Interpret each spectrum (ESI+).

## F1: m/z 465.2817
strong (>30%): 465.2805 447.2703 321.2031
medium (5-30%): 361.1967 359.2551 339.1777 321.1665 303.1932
C24H42NaO7+; most likely C24H42O7 as [M+Na]+. No structure assigned. RT = 16.2 min.
Peaks:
303.1932 = C17H28NaO3+
321.1665 = C16H26NaO5+
321.2031 = C17H30NaO4+
359.2551 = C21H36NaO3+
361.1967 = C19H30NaO5+
447.2703 = C24H40NaO6+ loss of H2O
465.2805 = C24H42NaO7+ precursor

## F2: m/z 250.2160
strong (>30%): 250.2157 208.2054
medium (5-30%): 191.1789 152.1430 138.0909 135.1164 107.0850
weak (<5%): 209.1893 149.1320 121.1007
Composition C16H28NO+; not identified further. RT = 15.3 min.
Peaks:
107.0850 = C8H11+
121.1007 = C9H13+
135.1164 = C10H15+
138.0909 = C8H12NO+
149.1320 = C11H17+
152.1430 = C10H18N+ loss of C6H10O
191.1789 = C14H23+ loss of C2H5NO
208.2054 = C14H26N+ loss of C2H2O
209.1893 = C14H25O+ loss of C2H3N
250.2157 = C16H28NO+ precursor

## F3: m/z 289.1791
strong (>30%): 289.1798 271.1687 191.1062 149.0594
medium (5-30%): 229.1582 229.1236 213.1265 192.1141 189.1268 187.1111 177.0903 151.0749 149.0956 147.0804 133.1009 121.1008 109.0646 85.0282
Composition C18H25O3+; not identified further. RT = 14.6 min.
Peaks:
85.0282 = C4H5O2+
109.0646 = C7H9O+
121.1008 = C9H13+
133.1009 = C10H13+
147.0804 = C10H11O+
149.0594 = C9H9O2+
149.0956 = C10H13O+
151.0749 = C9H11O2+
177.0903 = C11H13O2+
187.1111 = C13H15O+
189.1268 = C13H17O+
191.1062 = C12H15O2+ loss of C6H10O
192.1141 = C12H16O2+•
213.1265 = C15H17O+ loss of C3H8O2
229.1582 = C16H21O+ loss of C2H4O2
271.1687 = C18H23O2+ loss of H2O
289.1798 = C18H25O3+ precursor

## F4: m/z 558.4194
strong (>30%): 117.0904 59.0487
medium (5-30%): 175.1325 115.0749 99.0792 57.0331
[M+NH4]+ of C27H56O10: PPG (9), CC(O)COC(C)COC(C)COC(C)COC(C)COC(C)COC(C)COC(C)COC(C)CO. Likely class: Organooxygen compounds. RT = 14.3 min.
Peaks:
57.0331 = C3H5O+
59.0487 = C3H7O+
99.0792 = C6H11O+
115.0749 = C6H11O2+
117.0904 = C6H13O2+
175.1325 = C9H19O3+
Structure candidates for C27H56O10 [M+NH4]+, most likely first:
PPG (9), CC(O)COC(C)COC(C)COC(C)COC(C)COC(C)COC(C)COC(C)COC(C)CO 0.97
other 0.03

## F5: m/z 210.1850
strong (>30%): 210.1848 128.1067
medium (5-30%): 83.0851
Composition C13H24NO+; not identified further. RT = 16.2 min.
Peaks:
83.0851 = C6H11+
128.1067 = C7H14NO+ loss of C6H10
210.1848 = C13H24NO+ precursor
Structure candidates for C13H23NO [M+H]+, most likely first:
N,N-dicyclohexylformamide, O=CN(C1CCCCC1)C1CCCCC1 0.22
N-cyclohexylcyclohexanecarboxamide, O=C(NC1CCCCC1)C1CCCCC1 0.05
other 0.73

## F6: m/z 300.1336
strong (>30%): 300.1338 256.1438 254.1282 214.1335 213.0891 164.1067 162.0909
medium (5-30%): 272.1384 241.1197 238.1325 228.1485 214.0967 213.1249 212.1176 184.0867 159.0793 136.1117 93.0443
C16H18N3O3+; most likely C16H17N3O3 as [M+H]+. No structure assigned. RT = 14.2 min.
Peaks:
93.0443 = C5H5N2+
136.1117 = C9H14N+
159.0793 = C11H11O+
162.0909 = C10H12NO+
164.1067 = C10H14NO+
184.0867 = C11H10N3+
212.1176 = C13H14N3+ loss of C3H4O3
213.0891 = C12H11N3O+•
213.1249 = C13H15N3+•
214.0967 = C12H12N3O+ loss of C4H6O2
214.1335 = C13H16N3+ loss of C3H2O3
228.1485 = C14H18N3+ loss of C2O3
238.1325 = C15H16N3+ loss of CH2O3
241.1197 = C14H15N3O+•
254.1282 = C15H16N3O+ loss of CH2O2
256.1438 = C15H18N3O+ loss of CO2
272.1384 = C15H18N3O2+ loss of CO
300.1338 = C16H18N3O3+ precursor

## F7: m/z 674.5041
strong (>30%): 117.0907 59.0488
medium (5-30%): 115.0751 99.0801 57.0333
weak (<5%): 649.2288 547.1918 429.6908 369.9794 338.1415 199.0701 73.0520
[M+NH4]+ of C33H68O12: PPG (11), CC(O)COC(C)COC(C)COC(C)COC(C)COC(C)COC(C)COC(C)COC(C)COC(C)COC(C)CO. Likely class: Organooxygen compounds. RT = 16.8 min.
Peaks:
57.0333 = C3H5O+
59.0488 = C3H7O+
99.0801 = C6H11O+
115.0751 = C6H11O2+
117.0907 = C6H13O2+
Structure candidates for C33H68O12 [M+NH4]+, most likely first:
PPG (11), CC(O)COC(C)COC(C)COC(C)COC(C)COC(C)COC(C)COC(C)COC(C)COC(C)COC(C)CO 0.91
other 0.09

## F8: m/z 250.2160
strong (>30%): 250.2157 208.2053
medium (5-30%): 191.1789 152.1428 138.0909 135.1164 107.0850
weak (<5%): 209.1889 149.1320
Composition C16H28NO+; not identified further. RT = 15.4 min.
Peaks:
107.0850 = C8H11+
135.1164 = C10H15+
138.0909 = C8H12NO+
149.1320 = C11H17+
152.1428 = C10H18N+ loss of C6H10O
191.1789 = C14H23+ loss of C2H5NO
208.2053 = C14H26N+ loss of C2H2O
209.1889 = C14H25O+ loss of C2H3N
250.2157 = C16H28NO+ precursor

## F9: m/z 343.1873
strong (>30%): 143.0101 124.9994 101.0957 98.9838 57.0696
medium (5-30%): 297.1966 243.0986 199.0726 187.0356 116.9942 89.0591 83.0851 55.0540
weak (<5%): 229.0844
C14H32O7P+; most likely C14H31O7P as [M+H]+. No structure assigned. Likely class: Organic phosphoric acids and derivatives. RT = 13.2 min.
Peaks:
55.0540 = C4H7+
57.0696 = C4H9+
83.0851 = C6H11+
89.0591 = C4H9O2+
98.9838 = H4O4P+
101.0957 = C6H13O+
124.9994 = C2H6O4P+
143.0101 = C2H8O5P+
187.0356 = C4H12O6P+
199.0726 = C6H16O5P+
243.0986 = C8H20O6P+
Structure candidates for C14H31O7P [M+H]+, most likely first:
bis(2-butoxyethyl) 2-hydroxyethyl phosphate, CCCCOCCOP(=O)(OCCO)OCCOCCCC 0.30
CCCCOCCOCCOP(=O)(O)OCCOCCCC (in silico) 0.11
other 0.59

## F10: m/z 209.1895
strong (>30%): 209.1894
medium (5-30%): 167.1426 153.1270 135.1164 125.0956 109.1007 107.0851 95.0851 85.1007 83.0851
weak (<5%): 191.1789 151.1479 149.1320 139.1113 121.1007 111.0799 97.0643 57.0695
Composition C14H25O+; not identified further. RT = 15.5 min.
Peaks:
57.0695 = C4H9+
83.0851 = C6H11+
85.1007 = C6H13+
95.0851 = C7H11+
97.0643 = C6H9O+
107.0851 = C8H11+
109.1007 = C8H13+
111.0799 = C7H11O+ loss of C7H14
121.1007 = C9H13+ loss of C5H12O
125.0956 = C8H13O+ loss of C6H12
135.1164 = C10H15+ loss of C4H10O
139.1113 = C9H15O+ loss of C5H10
149.1320 = C11H17+ loss of C3H8O
151.1479 = C11H19+ loss of C3H6O
153.1270 = C10H17O+ loss of C4H8
167.1426 = C11H19O+ loss of C3H6
191.1789 = C14H23+ loss of H2O
209.1894 = C14H25O+ precursor
Structure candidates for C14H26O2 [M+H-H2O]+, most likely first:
2,4,7,9-Tetramethyl-5-decyne-4,7-diol, CC(C)CC(C)(O)C#CC(C)(O)CC(C)C 0.30
other 0.70

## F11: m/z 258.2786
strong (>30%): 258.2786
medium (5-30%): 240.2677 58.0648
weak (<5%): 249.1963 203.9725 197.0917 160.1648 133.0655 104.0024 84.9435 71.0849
Composition C16H36NO+; not identified further. RT = 16.4 min.
Peaks:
58.0648 = C3H8N+
71.0849 = C5H11+
240.2677 = C16H34N+ loss of H2O
258.2786 = C16H36NO+ precursor
Structure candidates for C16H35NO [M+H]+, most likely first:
1-(dimethylamino)tetradecan-3-ol, CCCCCCCCCCCC(O)CCN(C)C 0.10
14-(dimethylamino)tetradecan-1-ol, CN(C)CCCCCCCCCCCCCCO 0.05
other 0.85

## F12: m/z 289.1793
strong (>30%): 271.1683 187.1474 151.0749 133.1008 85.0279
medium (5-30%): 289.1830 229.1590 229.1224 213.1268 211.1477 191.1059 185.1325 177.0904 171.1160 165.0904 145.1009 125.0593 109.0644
Composition C18H25O3+; not identified further. RT = 13.4 min.
Peaks:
85.0279 = C4H5O2+
109.0644 = C7H9O+
125.0593 = C7H9O2+
133.1008 = C10H13+
145.1009 = C11H13+
151.0749 = C9H11O2+
165.0904 = C10H13O2+
171.1160 = C13H15+
177.0904 = C11H13O2+
185.1325 = C14H17+
187.1474 = C14H19+
191.1059 = C12H15O2+ loss of C6H10O
211.1477 = C16H19+ loss of C2H6O3
213.1268 = C15H17O+ loss of C3H8O2
229.1224 = C15H17O2+ loss of C3H8O
229.1590 = C16H21O+ loss of C2H4O2
271.1683 = C18H23O2+ loss of H2O

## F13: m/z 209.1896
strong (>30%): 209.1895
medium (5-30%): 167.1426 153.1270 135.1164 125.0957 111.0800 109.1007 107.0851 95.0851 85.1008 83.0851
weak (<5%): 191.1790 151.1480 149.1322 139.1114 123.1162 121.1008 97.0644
Composition C14H25O+; not identified further. RT = 15.3 min.
Peaks:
83.0851 = C6H11+
85.1008 = C6H13+
95.0851 = C7H11+
97.0644 = C6H9O+
107.0851 = C8H11+
109.1007 = C8H13+
111.0800 = C7H11O+ loss of C7H14
121.1008 = C9H13+ loss of C5H12O
123.1162 = C9H15+ loss of C5H10O
125.0957 = C8H13O+ loss of C6H12
135.1164 = C10H15+ loss of C4H10O
139.1114 = C9H15O+ loss of C5H10
149.1322 = C11H17+ loss of C3H8O
151.1480 = C11H19+ loss of C3H6O
153.1270 = C10H17O+ loss of C4H8
167.1426 = C11H19O+ loss of C3H6
191.1790 = C14H23+ loss of H2O
209.1895 = C14H25O+ precursor
Structure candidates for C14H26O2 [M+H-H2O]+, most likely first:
2,4,7,9-Tetramethyl-5-decyne-4,7-diol, CC(C)CC(C)(O)C#CC(C)(O)CC(C)C 0.30
other 0.70

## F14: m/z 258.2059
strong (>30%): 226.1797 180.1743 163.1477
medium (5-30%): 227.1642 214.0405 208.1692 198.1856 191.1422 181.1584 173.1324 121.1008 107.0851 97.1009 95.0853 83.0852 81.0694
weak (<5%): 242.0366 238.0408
C14H28NO3+; most likely C14H27NO3 as [M+H]+. No structure assigned. Likely class: Fatty Acyls. RT = 14.8 min.
Peaks:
81.0694 = C6H9+
83.0852 = C6H11+
95.0853 = C7H11+
97.1009 = C7H13+
107.0851 = C8H11+
121.1008 = C9H13+
163.1477 = C12H19+ loss of C2H9NO3
173.1324 = C13H17+ loss of CH11NO3
180.1743 = C12H22N+ loss of C2H6O3
181.1584 = C12H21O+ loss of C2H7NO2
191.1422 = C13H19O+ loss of CH9NO2
198.1856 = C12H24NO+ loss of C2H4O2
208.1692 = C13H22NO+ loss of CH6O2
226.1797 = C13H24NO2+ loss of CH4O
227.1642 = C13H23O3+ loss of CH5N
Structure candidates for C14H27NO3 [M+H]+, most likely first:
COC(=O)CCCCCCCCCCCC(N)=O (in silico) 0.09
14-amino-14-oxotetradecanoic acid, NC(=O)CCCCCCCCCCCCC(=O)O (in silico) 0.03
other 0.88

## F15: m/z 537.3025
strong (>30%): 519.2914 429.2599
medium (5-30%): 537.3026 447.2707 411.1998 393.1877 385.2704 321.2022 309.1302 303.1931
C27H46NaO9+; most likely C27H46O9 as [M+Na]+. No structure assigned. RT = 16.4 min.
Peaks:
309.1302 = C14H22NaO6+
321.2022 = C17H30NaO4+
385.2704 = C23H38NaO3+
393.1877 = C19H30NaO7+
429.2599 = C24H38NaO5+
519.2914 = C27H44NaO8+ loss of H2O
537.3026 = C27H46NaO9+ precursor

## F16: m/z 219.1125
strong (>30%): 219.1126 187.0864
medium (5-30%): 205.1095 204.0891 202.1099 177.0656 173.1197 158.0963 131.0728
C12H15N2O2+; most likely C12H14N2O2 as [M+H]+. No structure assigned. RT = 16.5 min.
Peaks:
158.0963 = C11H12N+ loss of CH3NO2
177.0656 = C9H9N2O2+ loss of C3H6
187.0864 = C11H11N2O+ loss of CH4O
204.0891 = C11H12N2O2+•
219.1126 = C12H15N2O2+ precursor
Structure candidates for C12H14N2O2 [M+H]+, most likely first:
2,2,4-trimethyl-6-nitro-1H-quinoline, CC1=CC(C)(C)Nc2ccc([N+](=O)[O-])cc21 0.31
2,2,4-trimethyl-7-nitro-1H-quinoline, CC1=CC(C)(C)Nc2cc([N+](=O)[O-])ccc21 0.21
1,3,3-trimethyl-2-methylidene-5-nitroindole, C=C1N(C)c2ccc([N+](=O)[O-])cc2C1(C)C 0.06
other 0.42

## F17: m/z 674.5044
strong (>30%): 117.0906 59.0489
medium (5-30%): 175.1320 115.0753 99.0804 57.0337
[M+NH4]+ of C33H68O12: PPG (11), CC(O)COC(C)COC(C)COC(C)COC(C)COC(C)COC(C)COC(C)COC(C)COC(C)COC(C)CO. Likely class: Organooxygen compounds. RT = 16.8 min.
Peaks:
57.0337 = C3H5O+
59.0489 = C3H7O+
99.0804 = C6H11O+
115.0753 = C6H11O2+
117.0906 = C6H13O2+
175.1320 = C9H19O3+
Structure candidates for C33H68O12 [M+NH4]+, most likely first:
PPG (11), CC(O)COC(C)COC(C)COC(C)COC(C)COC(C)COC(C)COC(C)COC(C)COC(C)COC(C)CO 0.92
other 0.08

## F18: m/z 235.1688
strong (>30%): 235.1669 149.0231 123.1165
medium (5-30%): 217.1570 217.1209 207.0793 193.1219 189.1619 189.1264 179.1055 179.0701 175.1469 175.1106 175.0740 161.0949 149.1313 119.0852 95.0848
Composition C15H23O2+; not identified further. RT = 15.1 min.
Peaks:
95.0848 = C7H11+
119.0852 = C9H11+
123.1165 = C9H15+
149.1313 = C11H17+ loss of C4H6O2
161.0949 = C11H13O+ loss of C4H10O
175.1106 = C12H15O+ loss of C3H8O
175.1469 = C13H19+ loss of C2H4O2
179.1055 = C11H15O2+ loss of C4H8
189.1264 = C13H17O+ loss of C2H6O
193.1219 = C12H17O2+ loss of C3H6
217.1570 = C15H21O+ loss of H2O
235.1669 = C15H23O2+ precursor

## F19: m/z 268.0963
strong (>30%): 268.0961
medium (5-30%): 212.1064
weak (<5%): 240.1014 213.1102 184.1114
Composition C16H14NO3+; not identified further. Likely class: Coumarins and derivatives. RT = 15.6 min.
Peaks:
184.1114 = C13H14N+ loss of C3O3
212.1064 = C14H14NO+ loss of C2O2
240.1014 = C15H14NO2+ loss of CO
268.0961 = C16H14NO3+ precursor
Structure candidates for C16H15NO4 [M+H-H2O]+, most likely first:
Coumarin 343, O=C(O)c1cc2cc3c4c(c2oc1=O)CCCN4CCC3 0.30
other 0.70

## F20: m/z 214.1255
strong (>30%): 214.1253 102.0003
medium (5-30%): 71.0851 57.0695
[M+H]+ of C11H19NOS: Octhilinone, CCCCCCCCn1sccc1=O. RT = 15.2 min.
Peaks:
57.0695 = C4H9+
71.0851 = C5H11+
102.0003 = C3H4NOS+
214.1253 = C11H20NOS+ precursor
Structure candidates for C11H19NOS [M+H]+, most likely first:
Octhilinone, CCCCCCCCn1sccc1=O 0.97
other 0.03

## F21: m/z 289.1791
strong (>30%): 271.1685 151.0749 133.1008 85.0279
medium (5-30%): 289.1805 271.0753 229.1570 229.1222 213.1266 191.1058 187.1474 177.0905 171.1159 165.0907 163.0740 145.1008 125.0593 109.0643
Composition C18H25O3+; not identified further. RT = 14.1 min.
Peaks:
85.0279 = C4H5O2+
109.0643 = C7H9O+
125.0593 = C7H9O2+
133.1008 = C10H13+
145.1008 = C11H13+
151.0749 = C9H11O2+
163.0740 = C10H11O2+
165.0907 = C10H13O2+
171.1159 = C13H15+
177.0905 = C11H13O2+
187.1474 = C14H19+
191.1058 = C12H15O2+ loss of C6H10O
213.1266 = C15H17O+ loss of C3H8O2
229.1222 = C15H17O2+ loss of C3H8O
229.1570 = C16H21O+ loss of C2H4O2
271.1685 = C18H23O2+ loss of H2O
289.1805 = C18H25O3+ precursor

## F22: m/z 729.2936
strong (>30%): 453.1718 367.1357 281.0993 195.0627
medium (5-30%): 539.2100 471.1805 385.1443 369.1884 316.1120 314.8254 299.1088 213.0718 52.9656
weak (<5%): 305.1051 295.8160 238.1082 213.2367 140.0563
C32H50NaO17+; most likely C32H50O17 as [M+Na]+. No structure assigned. Likely class: Carboxylic acids and derivatives. RT = 15.9 min.
Peaks:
195.0627 = C8H12NaO4+
213.0718 = C8H14NaO5+
281.0993 = C12H18NaO6+
299.1088 = C12H20NaO7+
367.1357 = C16H24NaO8+
385.1443 = C16H26NaO9+
453.1718 = C20H30NaO10+
471.1805 = C20H32NaO11+
Structure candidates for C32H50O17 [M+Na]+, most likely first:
CC(O)CC(=O)OC(C)CC(=O)OC(C)CC(=O)OC(C)CC(=O)OC(C)CC(=O)OC(C)CC(=O)OC(C)CC(=O)OC(C)CC(=O)O (in silico) 0.23
other 0.77

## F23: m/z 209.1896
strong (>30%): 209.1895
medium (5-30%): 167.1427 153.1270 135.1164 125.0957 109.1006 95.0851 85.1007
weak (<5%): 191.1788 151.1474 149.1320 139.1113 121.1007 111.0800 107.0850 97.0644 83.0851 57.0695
Composition C14H25O+; not identified further. RT = 15.4 min.
Peaks:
57.0695 = C4H9+
83.0851 = C6H11+
85.1007 = C6H13+
95.0851 = C7H11+
97.0644 = C6H9O+
107.0850 = C8H11+
109.1006 = C8H13+
111.0800 = C7H11O+ loss of C7H14
121.1007 = C9H13+ loss of C5H12O
125.0957 = C8H13O+ loss of C6H12
135.1164 = C10H15+ loss of C4H10O
139.1113 = C9H15O+ loss of C5H10
149.1320 = C11H17+ loss of C3H8O
151.1474 = C11H19+ loss of C3H6O
153.1270 = C10H17O+ loss of C4H8
167.1427 = C11H19O+ loss of C3H6
191.1788 = C14H23+ loss of H2O
209.1895 = C14H25O+ precursor
Structure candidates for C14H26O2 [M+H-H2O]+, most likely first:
2,4,7,9-Tetramethyl-5-decyne-4,7-diol, CC(C)CC(C)(O)C#CC(C)(O)CC(C)C 0.30
other 0.70

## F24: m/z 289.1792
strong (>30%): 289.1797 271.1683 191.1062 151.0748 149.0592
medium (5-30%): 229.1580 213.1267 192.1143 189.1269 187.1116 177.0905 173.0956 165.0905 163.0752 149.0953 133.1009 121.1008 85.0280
Composition C18H25O3+; not identified further. RT = 14.6 min.
Peaks:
85.0280 = C4H5O2+
121.1008 = C9H13+
133.1009 = C10H13+
149.0592 = C9H9O2+
149.0953 = C10H13O+
151.0748 = C9H11O2+
163.0752 = C10H11O2+
165.0905 = C10H13O2+
173.0956 = C12H13O+
177.0905 = C11H13O2+
187.1116 = C13H15O+
189.1269 = C13H17O+
191.1062 = C12H15O2+ loss of C6H10O
192.1143 = C12H16O2+•
213.1267 = C15H17O+ loss of C3H8O2
229.1580 = C16H21O+ loss of C2H4O2
271.1683 = C18H23O2+ loss of H2O
289.1797 = C18H25O3+ precursor

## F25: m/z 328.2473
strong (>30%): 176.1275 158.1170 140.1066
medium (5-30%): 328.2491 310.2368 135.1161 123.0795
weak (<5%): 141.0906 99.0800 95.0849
C18H33NO4, [M+H]+: CC(C)CC1NC(=O)CCCCCCCC(C)OC(=O)CC1O or an isomer (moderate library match). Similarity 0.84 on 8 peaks. RT = 14.5 min.
Peaks:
123.0795 = C8H11O+
135.1161 = C10H15+
140.1066 = C8H14NO+
158.1170 = C8H16NO2+
176.1275 = C8H18NO3+
310.2368 = C18H32NO3+ loss of H2O
328.2491 = C18H34NO4+ precursor

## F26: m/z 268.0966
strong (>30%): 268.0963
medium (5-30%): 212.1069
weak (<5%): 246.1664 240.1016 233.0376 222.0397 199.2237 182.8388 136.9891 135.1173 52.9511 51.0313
Composition C16H14NO3+; not identified further. Likely class: Coumarins and derivatives. RT = 16.0 min.
Peaks:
212.1069 = C14H14NO+ loss of C2O2
240.1016 = C15H14NO2+ loss of CO
268.0963 = C16H14NO3+ precursor
Structure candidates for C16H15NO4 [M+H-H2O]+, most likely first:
Coumarin 343, O=C(O)c1cc2cc3c4c(c2oc1=O)CCCN4CCC3 0.30
other 0.70

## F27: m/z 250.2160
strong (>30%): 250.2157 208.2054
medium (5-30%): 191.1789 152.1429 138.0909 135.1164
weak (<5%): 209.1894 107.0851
Composition C16H28NO+; not identified further. RT = 15.5 min.
Peaks:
107.0851 = C8H11+
135.1164 = C10H15+
138.0909 = C8H12NO+
152.1429 = C10H18N+ loss of C6H10O
191.1789 = C14H23+ loss of C2H5NO
208.2054 = C14H26N+ loss of C2H2O
209.1894 = C14H25O+ loss of C2H3N
250.2157 = C16H28NO+ precursor

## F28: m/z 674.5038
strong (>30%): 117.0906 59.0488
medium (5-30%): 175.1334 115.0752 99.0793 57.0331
[M+NH4]+ of C33H68O12: PPG (11), CC(O)COC(C)COC(C)COC(C)COC(C)COC(C)COC(C)COC(C)COC(C)COC(C)COC(C)CO. Likely class: Organooxygen compounds. RT = 16.7 min.
Peaks:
57.0331 = C3H5O+
59.0488 = C3H7O+
99.0793 = C6H11O+
115.0752 = C6H11O2+
117.0906 = C6H13O2+
Structure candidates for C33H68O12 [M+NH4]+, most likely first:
PPG (11), CC(O)COC(C)COC(C)COC(C)COC(C)COC(C)COC(C)COC(C)COC(C)COC(C)COC(C)CO 0.93
other 0.07

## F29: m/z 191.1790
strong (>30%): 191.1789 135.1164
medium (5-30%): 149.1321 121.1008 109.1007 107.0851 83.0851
Composition C14H23+; not identified further. RT = 15.3 min.
Peaks:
83.0851 = C6H11+
107.0851 = C8H11+ loss of C6H12
109.1007 = C8H13+ loss of C6H10
121.1008 = C9H13+ loss of C5H10
135.1164 = C10H15+ loss of C4H8
149.1321 = C11H17+ loss of C3H6
191.1789 = C14H23+ precursor

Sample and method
Source given for the study: environmental samples
Instrument: Q Exactive
Preparation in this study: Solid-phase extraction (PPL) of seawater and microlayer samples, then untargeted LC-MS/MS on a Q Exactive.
Setting: seaspray mesocosm
Extract: solid-phase extraction (PPL)
Material: sea surface microlayer
Data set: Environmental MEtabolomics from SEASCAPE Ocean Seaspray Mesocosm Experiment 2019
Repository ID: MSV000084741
